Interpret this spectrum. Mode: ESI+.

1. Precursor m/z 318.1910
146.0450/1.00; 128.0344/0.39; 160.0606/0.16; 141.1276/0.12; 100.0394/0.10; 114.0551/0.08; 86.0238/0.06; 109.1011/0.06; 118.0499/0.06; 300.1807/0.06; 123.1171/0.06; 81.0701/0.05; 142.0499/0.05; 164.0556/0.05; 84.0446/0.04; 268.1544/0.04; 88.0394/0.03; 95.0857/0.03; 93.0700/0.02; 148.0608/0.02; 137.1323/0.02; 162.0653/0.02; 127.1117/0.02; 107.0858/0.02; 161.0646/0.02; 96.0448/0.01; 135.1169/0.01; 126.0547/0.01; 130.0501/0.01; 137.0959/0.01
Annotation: Likely formula C15H27NO6 ([M+H]+, ion C15H28NO6+). Class: Carboxylic acids and derivatives. Observed at 196 s.
Peak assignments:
81.0701 C6H9+
86.0238 C3H4NO2+
100.0394 C4H6NO2+
109.1011 C8H13+
114.0551 C5H8NO2+
118.0499 C4H8NO3+
123.1171 C9H15+
128.0344 C5H6NO3+
141.1276 C9H17O+
146.0450 C5H8NO4+
160.0606 C6H10NO4+
164.0556 C5H10NO5+
300.1807 C15H26NO5+ (H2O lost)

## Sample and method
MS platform: Q Exactive
Study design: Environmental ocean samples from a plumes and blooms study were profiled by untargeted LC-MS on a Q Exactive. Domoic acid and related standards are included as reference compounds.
Run type: standard
Method: Q Exactive LC-MS
Material: L-NGG
Dataset: 220420 PlumesBlooms EnvMetabOrbi
Tags: Ocean
Accession: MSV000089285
